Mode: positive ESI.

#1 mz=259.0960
strong (>30%): 259.095 [C15H15O4+ (precursor)]
medium (5-30%): 229.049 [C13H9O4+ (C2H6 lost)] 227.069 [C14H11O3+ (CH4O lost)] 189.053 [C11H9O3+ (C4H6O lost)] 205.048 [C11H9O4+ (C4H6 lost)]
weak (<5%): 201.055 [C12H9O3+ (C3H6O lost)] 217.048 [C12H9O4+ (C3H6 lost)] 243.103 234.943 252.949
The ion is C15H15O4+. tR 4.0 min.

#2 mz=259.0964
strong (>30%): 259.095 [C15H15O4+ (precursor)]
medium (5-30%): 229.049 [C13H9O4+ (C2H6 lost)] 205.047 227.071 [C14H11O3+ (CH4O lost)] 189.057 230.055 201.051 217.052
weak (<5%): 234.944 202.027
The ion is C15H15O4+. tR 4.0 min.

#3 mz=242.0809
strong (>30%): 242.082 [C14H12NO3+ (precursor)]
medium (5-30%): 227.059 173.058 [C11H9O2+ (C3H3NO lost)] 189.020 200.070 [C12H10NO2+ (C2H2O lost)] 189.055 [C11H9O3+ (C3H3N lost)] 196.073 171.008 175.042 185.050
The ion is C14H12NO3+. tR 4.3 min.
Candidates for C14H11NO3 [M+H]+, with the chance of each: 1,7-dihydroxy-3-methyl-10H-acridin-9-one, Cc1cc(O)c2c(=O)c3cc(O)ccc3[nH]c2c1: 10%; 1,3-dihydroxy-8-methyl-10H-acridin-9-one, Cc1cccc2[nH]c3cc(O)cc(O)c3c(=O)c12: 5%; 1,3-dihydroxy-N-methylacridone, Cn1c2ccccc2c(=O)c2c(O)cc(O)cc21: 4%; 1,3-dihydroxy-5-methyl-10H-acridin-9-one, Cc1cccc2c(=O)c3c(O)cc(O)cc3[nH]c12: 4%; 1,3-dihydroxy-6-methyl-10H-acridin-9-one, Cc1ccc2c(=O)c3c(O)cc(O)cc3[nH]c2c1: 3%; not listed: 74%

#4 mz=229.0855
strong (>30%): 229.085 [C14H13O3+ (precursor)]
medium (5-30%): 175.039 [C10H7O3+ (C4H6 lost)] 187.039 [C11H7O3+ (C3H6 lost)]
weak (<5%): 213.056 [C13H9O3+ (CH4 lost)] 214.060 159.043 [C10H7O2+ (C4H6O lost)] 201.052 187.074 [C12H11O2+ (C2H2O lost)] 155.085 [C12H11+ (C2H2O3 lost)] 131.051
C14H13O3+; most likely C14H12O3 as [M+H]+. No structure assigned. tR 4.3 min.
Candidates for C14H12O3 [M+H]+, with the chance of each: Seselin, CC1(C)C=Cc2c(ccc3ccc(=O)oc23)O1: 19%; Xanthyletin, CC1(C)C=Cc2cc3ccc(=O)oc3cc2O1: 11%; not listed: 70%

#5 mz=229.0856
strong (>30%): 229.086 [C14H13O3+ (precursor)]
medium (5-30%): 175.038 [C10H7O3+ (C4H6 lost)] 187.039 [C11H7O3+ (C3H6 lost)]
weak (<5%): 159.043 [C10H7O2+ (C4H6O lost)] 213.055 [C13H9O3+ (CH4 lost)] 211.076 [C14H11O2+ (H2O lost)] 201.052 214.060 147.046 131.047
C14H13O3+; most likely C14H12O3 as [M+H]+. No structure assigned. tR 4.3 min.
Candidates for C14H12O3 [M+H]+, with the chance of each: Seselin, CC1(C)C=Cc2c(ccc3ccc(=O)oc23)O1: 19%; Xanthyletin, CC1(C)C=Cc2cc3ccc(=O)oc3cc2O1: 11%; not listed: 70%

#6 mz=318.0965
strong (>30%): 318.096 [C16H16NO6+ (precursor)]
medium (5-30%): 257.066 285.061 303.072 302.060 229.073 200.069 [C12H10NO2+]
weak (<5%): 186.050 258.075 [C14H12NO4+ (C2H4O2 lost)] 275.081
C16H16NO6+; most likely C16H15NO6 as [M+H]+. No structure assigned. Likely class: Quinolines and derivatives. tR 4.4 min.

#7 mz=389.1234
strong (>30%): 389.122 [C20H21O8+ (precursor)] 359.078 [C18H15O8+ (C2H6 lost)]
medium (5-30%): 374.099 360.080 341.064 [C18H13O7+ (C2H8O lost)] 197.009 [C8H5O6+]
weak (<5%): 375.096 169.011 [C7H5O5+] 316.058 324.129
[M+H]+ of C20H20O8: 5-Demethylnobiletin, COc1ccc(-c2cc(=O)c3c(O)c(OC)c(OC)c(OC)c3o2)cc1OC, or an isomer much like it. Likely class: Flavonoids. tR 4.4 min.
Candidates for C20H20O8 [M+H]+, with the chance of each: 5-Demethylnobiletin, COc1ccc(-c2cc(=O)c3c(O)c(OC)c(OC)c(OC)c3o2)cc1OC: 23%; UNII-8YB4C23QVN, COc1ccc(-c2cc(=O)c3c(OC)c(OC)c(O)c(OC)c3o2)cc1OC: 7%; not listed: 70%

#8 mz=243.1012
strong (>30%): 243.103 [C15H15O3+ (precursor)] 189.055 [C11H9O3+ (C4H6 lost)] 131.048 [C9H7O+]
medium (5-30%): 201.055 [C12H9O3+ (C3H6 lost)] 129.067 212.076 181.089 211.996 182.023 188.075
The ion is C15H15O3+. Likely class: Coumarins and derivatives. tR 4.6 min.
Candidates for C15H16O4 [M+H-H2O]+, with the chance of each: Auraptenol, C=C(C)C(O)Cc1c(OC)ccc2ccc(=O)oc12: 11%; not listed: 89%

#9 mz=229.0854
strong (>30%): 229.086 [C14H13O3+ (precursor)]
medium (5-30%): 175.038 [C10H7O3+ (C4H6 lost)] 187.040 [C11H7O3+ (C3H6 lost)]
weak (<5%): 176.040 159.041 214.063 173.058 213.052 186.064 147.043 [C9H7O2+ (C5H6O lost)]
The ion is C14H13O3+. May be an in-source fragment. tR 4.8 min.

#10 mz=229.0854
strong (>30%): 229.085 [C14H13O3+ (precursor)]
medium (5-30%): 175.038 [C10H7O3+ (C4H6 lost)]
weak (<5%): 187.040 214.061 187.076 [C12H11O2+ (C2H2O lost)] 131.050 [C9H7O+ (C5H6O2 lost)] 201.054 [C12H9O3+ (C2H4 lost)] 159.043 [C10H7O2+ (C4H6O lost)] 215.061 169.064 [C12H9O+ (C2H4O2 lost)]
The ion is C14H13O3+. May be an in-source fragment. tR 4.9 min.

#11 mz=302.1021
strong (>30%): 302.102 [C16H16NO5+ (precursor)] 287.079
medium (5-30%): 244.061 [C13H10NO4+ (C3H6O lost)] 272.056 [C14H10NO5+ (C2H6 lost)] 286.071 [C15H12NO5+ (CH4 lost)] 288.084 258.074 [C14H12NO4+ (C2H4O lost)]
weak (<5%): 259.089 257.069 242.060
C16H16NO5+; most likely C16H15NO5 as [M+H]+. No structure assigned. tR 4.9 min.
Candidates for C16H15NO5 [M+H]+, with the chance of each: Citpressine I, COc1cc(O)c2c(=O)c3ccc(O)c(OC)c3n(C)c2c1: 32%; grandisine I, COc1cc(O)c2c(=O)c3ccc(OC)c(O)c3n(C)c2c1: 9%; not listed: 59%

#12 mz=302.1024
strong (>30%): 302.102 [C16H16NO5+ (precursor)] 287.078
medium (5-30%): 244.061 [C13H10NO4+ (C3H6O lost)] 272.054 [C14H10NO5+ (C2H6 lost)] 288.078 286.069 [C15H12NO5+ (CH4 lost)] 258.076 [C14H12NO4+ (C2H4O lost)]
weak (<5%): 259.094
C16H16NO5+; most likely C16H15NO5 as [M+H]+. No structure assigned. tR 4.9 min.
Candidates for C16H15NO5 [M+H]+, with the chance of each: Citpressine I, COc1cc(O)c2c(=O)c3ccc(O)c(OC)c3n(C)c2c1: 32%; grandisine I, COc1cc(O)c2c(=O)c3ccc(OC)c(O)c3n(C)c2c1: 9%; not listed: 59%

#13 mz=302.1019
strong (>30%): 302.102 [C16H16NO5+ (precursor)] 287.079
medium (5-30%): 272.054 [C14H10NO5+ (C2H6 lost)] 269.067 239.069 [C15H11O3+ (CH5NO2 lost)] 244.058
weak (<5%): 258.074 [C14H12NO4+ (C2H4O lost)] 288.084 241.073 257.069
C16H16NO5+; most likely C16H15NO5 as [M+H]+. No structure assigned. tR 4.9 min.
Candidates for C16H15NO5 [M+H]+, with the chance of each: Citpressine I, COc1cc(O)c2c(=O)c3ccc(O)c(OC)c3n(C)c2c1: 32%; grandisine I, COc1cc(O)c2c(=O)c3ccc(OC)c(O)c3n(C)c2c1: 9%; not listed: 59%

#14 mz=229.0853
strong (>30%): 229.085 [C14H13O3+ (precursor)]
medium (5-30%): 175.038 [C10H7O3+ (C4H6 lost)]
weak (<5%): 187.039 [C11H7O3+ (C3H6 lost)] 159.044 [C10H7O2+ (C4H6O lost)] 201.053 [C12H9O3+ (C2H4 lost)] 213.054 [C13H9O3+ (CH4 lost)] 214.061 131.050 [C9H7O+ (C5H6O2 lost)] 201.092 [C13H13O2+ (CO lost)] 185.058 [C12H9O2+ (C2H4O lost)]
The ion is C14H13O3+. Likely class: Coumarins and derivatives. tR 5.4 min.

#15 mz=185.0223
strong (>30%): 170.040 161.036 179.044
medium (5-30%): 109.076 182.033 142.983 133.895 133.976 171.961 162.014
Unassigned. tR 5.8 min.

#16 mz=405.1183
strong (>30%): 405.119 [C20H21O9+ (precursor)]
medium (5-30%): 347.077 [C17H15O8+ (C3H6O lost)] 375.069 [C18H15O9+ (C2H6 lost)] 357.063 [C18H13O8+ (C2H8O lost)] 332.053 390.095 348.076 376.077
weak (<5%): 333.057 317.025
C20H21O9+; most likely C20H20O9 as [M+H]+. No structure assigned. Likely class: Flavonoids. tR 5.9 min.

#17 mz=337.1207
strong (>30%): 337.120 [C19H18ClN4+ (precursor)]
medium (5-30%): 125.014 [C7H6Cl+]
weak (<5%): 127.012 194.047 [C9H9ClN3+] 91.053 [C7H7+] 126.018 129.067 196.045
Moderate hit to Fenbuconazole, N#CC(CCc1ccc(Cl)cc1)(Cn1cncn1)c1ccccc1; C19H17ClN4 as [M+H]+. The formula is firmer than the structure. Belongs to Phenylpropanoids and polyketides / Linear 1,3-diarylpropanoids. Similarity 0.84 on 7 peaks. tR 6.2 min.

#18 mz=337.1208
strong (>30%): 337.121 [C19H18ClN4+ (precursor)] 125.014 [C7H6Cl+ chlorobenzyl]
weak (<5%): 127.011 194.047 [C9H9ClN3+] 126.018 129.069 [C10H9+] 241.080 163.032 [C10H8Cl+] 128.061 310.069
[M+H]+ of Fenbuconazole (C19H17ClN4); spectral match. N#CC(CCc1ccc(Cl)cc1)(Cn1cncn1)c1ccccc1. Belongs to Phenylpropanoids and polyketides > Linear 1,3-diarylpropanoids. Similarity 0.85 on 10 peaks. tR 6.3 min.

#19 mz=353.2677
strong (>30%): 353.266 [C21H37O4+ (precursor)] 261.221 [C18H29O+ (C3H8O3 lost)] 243.210 [C18H27+] 95.085 [C7H11+]
medium (5-30%): 149.129 335.264 147.117 [C11H15+] 262.222 351.182 177.161
The ion is C21H37O4+. tR 6.4 min.

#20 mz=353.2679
strong (>30%): 261.221 [C18H29O+ (C3H8O3 lost)] 353.267 [C21H37O4+ (precursor)]
medium (5-30%): 349.059 135.114 161.132 [C12H17+] 177.166 107.082 262.220 123.118 [C9H15+] 243.210 [C18H27+]
The ion is C21H37O4+. tR 6.4 min.

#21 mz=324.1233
strong (>30%): 324.123 [C19H18NO4+ (precursor)]
medium (5-30%): 294.077 [C17H12NO4+ (C2H6 lost)]
weak (<5%): 295.078 309.097 268.059 [C15H10NO4+ (C4H8 lost)] 292.096 [C18H14NO3+ (CH4O lost)] 266.081 [C16H12NO3+ (C3H6O lost)] 293.068 281.072 267.081
The ion is C19H18NO4+. Likely class: Quinolines and derivatives. tR 6.6 min.

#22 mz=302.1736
strong (>30%): 178.049 [C9H8NO3+] 302.177 [C18H24NO3+ (precursor)]
medium (5-30%): 135.045 [C8H7O2+] 257.152 [C17H21O2+ (CH3NO lost)] 206.081 [C11H12NO3+ (C7H12 lost)] 133.028 [C8H5O2+] 220.100 192.066 [C10H10NO3+] 246.108 201.093
C18H24NO3+; most likely C18H23NO3 as [M+H]+. No structure assigned. tR 6.7 min.

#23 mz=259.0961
strong (>30%): 259.096 [C15H15O4+ (precursor)]
medium (5-30%): 229.049 [C13H9O4+ (C2H6 lost)] 205.050 [C11H9O4+ (C4H6 lost)] 227.069 [C14H11O3+ (CH4O lost)]
weak (<5%): 234.941 243.065 [C14H11O4+ (CH4 lost)] 201.052 252.953 213.055 [C13H9O3+ (C2H6O lost)] 189.060
The ion is C15H15O4+. Likely class: Coumarins and derivatives. tR 6.8 min.
Candidates for C15H14O4 [M+H]+, with the chance of each: 5-Methoxyseselin, COc1cc2c(c3oc(=O)ccc13)C=CC(C)(C)O2: 11%; Xanthoxyletin, COc1c2c(cc3oc(=O)ccc13)OC(C)(C)C=C2: 6%; Alloxanthoxyletin, COc1cc2oc(=O)ccc2c2c1C=CC(C)(C)O2: 4%; not listed: 79%

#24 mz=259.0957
strong (>30%): 259.096 [C15H15O4+ (precursor)]
medium (5-30%): 229.050 [C13H9O4+ (C2H6 lost)] 205.050 [C11H9O4+ (C4H6 lost)]
weak (<5%): 244.072 252.954 201.054 [C12H9O3+ (C3H6O lost)] 217.048 [C12H9O4+ (C3H6 lost)] 227.074 217.090 203.071 [C12H11O3+ (C3H4O lost)]
The ion is C15H15O4+. tR 6.8 min.
Candidates for C15H14O4 [M+H]+, with the chance of each: Ptaeroxylin, CC1=CCc2c(cc3oc(C)cc(=O)c3c2O)OC1: 14%; not listed: 86%

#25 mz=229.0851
strong (>30%): 229.086 [C14H13O3+ (precursor)]
medium (5-30%): 175.038 [C10H7O3+ (C4H6 lost)]
weak (<5%): 147.043 [C9H7O2+ (C5H6O lost)] 214.060 187.041 211.077 [C14H11O2+ (H2O lost)] 201.056 [C12H9O3+ (C2H4 lost)] 189.056 [C11H9O3+ (C3H4 lost)] 185.054 159.045
The ion is C14H13O3+. tR 7.1 min.
Candidates for C14H12O3 [M+H]+, with the chance of each: angenomalin, C=C(C)C1Cc2c(ccc3ccc(=O)oc23)O1: 18%; not listed: 82%

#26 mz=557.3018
strong (>30%): 313.274 [C19H37O3+] 331.283 [C19H39O4+] 239.236 [C16H31O+]
medium (5-30%): 314.277 332.290 123.117 [C9H15+] 539.297 467.480 257.246 [C16H33O2+] 233.077
C25H49O11S+; most likely C25H48O11S as [M+H]+. No structure assigned. Likely class: Glycerolipids. tR 7.3 min.

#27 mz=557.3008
strong (>30%): 331.283 [C19H39O4+] 313.275 [C19H37O3+] 239.235 [C16H31O+]
medium (5-30%): 332.284 257.244 85.100 [C6H13+] 221.229 539.286 [C25H47O10S+ (H2O lost)] 540.257 314.281
C25H49O11S+; most likely C25H48O11S as [M+H]+. No structure assigned. Likely class: Glycerolipids. tR 7.3 min.

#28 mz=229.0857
strong (>30%): 229.086 [C14H13O3+ (precursor)]
medium (5-30%): 175.039 [C10H7O3+ (C4H6 lost)] 159.042 187.039 [C11H7O3+ (C3H6 lost)] 213.056 [C13H9O3+ (CH4 lost)]
weak (<5%): 214.065 187.077 186.065 211.078 155.086 [C12H11+ (C2H2O3 lost)]
The ion is C14H13O3+. tR 7.6 min.
Candidates, with the chance of each: Seselin, CC1(C)C=Cc2c(ccc3ccc(=O)oc23)O1 as [M+H]+: 6%; 2,2-dimethylpyrano[3,2-c]chromen-5-one, CC1(C)C=Cc2c(c3ccccc3oc2=O)O1 as [M+H]+: 5%; Marmesin, CC(C)(O)C1Cc2cc3ccc(=O)oc3cc2O1 as [M+H-H2O]+: 4%; not listed: 85%

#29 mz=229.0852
strong (>30%): 229.085 [C14H13O3+ (precursor)]
medium (5-30%): 175.039 [C10H7O3+ (C4H6 lost)] 187.036
weak (<5%): 214.061 213.053 [C13H9O3+ (CH4 lost)] 173.061 [C11H9O2+ (C3H4O lost)] 188.049 159.041 147.044 [C9H7O2+ (C5H6O lost)] 131.049 [C9H7O+ (C5H6O2 lost)]
The ion is C14H13O3+. Likely class: Coumarins and derivatives. tR 7.6 min.
Candidates for C14H14O4 [M+H-H2O]+, with the chance of each: Marmesin, CC(C)(O)C1Cc2cc3ccc(=O)oc3cc2O1: 9%; Aegelinol, CC1(C)Oc2cc3oc(=O)ccc3cc2CC1O: 4%; not listed: 87%

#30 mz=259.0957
strong (>30%): 259.096 [C15H15O4+ (precursor)]
medium (5-30%): 229.048 [C13H9O4+ (C2H6 lost)] 252.948 189.056 [C11H9O3+ (C4H6O lost)] 234.943
weak (<5%): 236.951 244.071 230.923 201.052 213.057
The ion is C15H15O4+. tR 7.6 min.
Candidates for C15H14O4 [M+H]+, with the chance of each: Xanthoxyletin, COc1c2c(cc3oc(=O)ccc13)OC(C)(C)C=C2: 6%; 5-Methoxyseselin, COc1cc2c(c3oc(=O)ccc13)C=CC(C)(C)O2: 5%; Alloxanthoxyletin, COc1cc2oc(=O)ccc2c2c1C=CC(C)(C)O2: 4%; not listed: 85%

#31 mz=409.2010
strong (>30%): 409.199 [C25H29O5+ (precursor)] 353.138 [C21H21O5+ (C4H8 lost)]
medium (5-30%): 153.017 [C7H5O4+] 335.130 [C21H19O4+ (C4H10O lost)] 201.127 [C14H17O+] 267.063 [C16H11O4+] 285.074 [C16H13O5+] 354.146
weak (<5%): 209.079 297.074 [C17H13O5+]
C25H29O5+; most likely C25H28O5 as [M+H]+. No structure assigned. tR 7.7 min.
Candidates for C25H28O5 [M+H]+, with the chance of each: Abyssinone V, CC(C)=CCc1cc(C2CC(=O)c3c(O)cc(O)cc3O2)cc(CC=C(C)C)c1O: 36%; CC(C)=CCc1cc(C2CC(=O)c3c(O)cc(O)cc3O2)cc2c1OC(C)(C)CC2: 5%; not listed: 59%

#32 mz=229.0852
strong (>30%): 229.085 [C14H13O3+ (precursor)]
medium (5-30%): 175.038 [C10H7O3+ (C4H6 lost)] 187.039 [C11H7O3+ (C3H6 lost)] 201.054 [C12H9O3+ (C2H4 lost)]
weak (<5%): 159.041 214.064 147.046 213.056 [C13H9O3+ (CH4 lost)] 158.070 187.069
The ion is C14H13O3+. Likely class: Coumarins and derivatives. tR 7.9 min.
Candidates for C14H12O3 [M+H]+, with the chance of each: angenomalin, C=C(C)C1Cc2c(ccc3ccc(=O)oc23)O1: 13%; 2-prop-1-en-2-yl-2,3-dihydrofuro[2,3-g]chromen-6-one, C=C(C)C1Cc2cc3oc(=O)ccc3cc2O1: 8%; not listed: 79%

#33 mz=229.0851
strong (>30%): 229.085 [C14H13O3+ (precursor)]
medium (5-30%): 175.039 [C10H7O3+ (C4H6 lost)] 187.039 [C11H7O3+ (C3H6 lost)]
weak (<5%): 214.061 201.052 173.060 [C11H9O2+ (C3H4O lost)] 185.053 201.084 147.038 181.951
The ion is C14H13O3+. Likely class: Coumarins and derivatives. tR 7.9 min.

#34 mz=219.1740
strong (>30%): 219.172 [C15H23O+ (precursor)] 201.164 [C15H21+ (H2O lost)]
medium (5-30%): 135.117 [C10H15+ (C5H8O lost)] 119.084 [C9H11+] 105.070 [C8H9+] 191.181 [C14H23+ (CO lost)] 107.084 81.069 [C6H9+] 161.131 123.115 [C9H15+ (C6H8O lost)]
The ion is C15H23O+. tR 8.1 min.

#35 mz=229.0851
strong (>30%): 229.085 [C14H13O3+ (precursor)]
medium (5-30%): 175.039 [C10H7O3+ (C4H6 lost)] 187.038 [C11H7O3+ (C3H6 lost)] 213.054 [C13H9O3+ (CH4 lost)]
weak (<5%): 159.043 [C10H7O2+ (C4H6O lost)] 145.064 [C10H9O+ (C4H4O2 lost)] 214.060 147.042 131.050 [C9H7O+ (C5H6O2 lost)] 208.062
The ion is C14H13O3+. Likely class: Coumarins and derivatives. tR 8.3 min.

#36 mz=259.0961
strong (>30%): 259.095 [C15H15O4+ (precursor)] 229.049 [C13H9O4+ (C2H6 lost)]
medium (5-30%): 217.052 252.951 205.051 [C11H9O4+ (C4H6 lost)] 227.068 201.055 [C12H9O3+ (C3H6O lost)] 200.955
weak (<5%): 173.060 [C11H9O2+ (C4H6O2 lost)] 177.050
The ion is C15H15O4+. tR 8.5 min.
Candidates for C15H14O4 [M+H]+, with the chance of each: 5-Methoxyseselin, COc1cc2c(c3oc(=O)ccc13)C=CC(C)(C)O2: 10%; not listed: 90%

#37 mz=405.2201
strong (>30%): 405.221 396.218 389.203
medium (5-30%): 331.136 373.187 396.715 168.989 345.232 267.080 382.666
No annotation. tR 8.6 min.

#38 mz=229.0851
strong (>30%): 229.084 [C14H13O3+ (precursor)]
medium (5-30%): 175.037 [C10H7O3+ (C4H6 lost)] 187.035 214.062 213.049 201.050
weak (<5%): 211.076 [C14H11O2+ (H2O lost)] 158.071 159.047 185.058
The ion is C14H13O3+. tR 8.7 min.

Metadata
Organism: Citrus sinensis
MS platform: maXis 4G
Preparation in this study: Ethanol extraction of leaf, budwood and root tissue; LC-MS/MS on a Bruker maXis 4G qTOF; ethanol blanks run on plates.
Strain: Valencia scion
Extract: ethanol
Material: Leaf
Disease rating: 3.5
Setting: orchard grove
Genotype: rootstock Swingle
Study: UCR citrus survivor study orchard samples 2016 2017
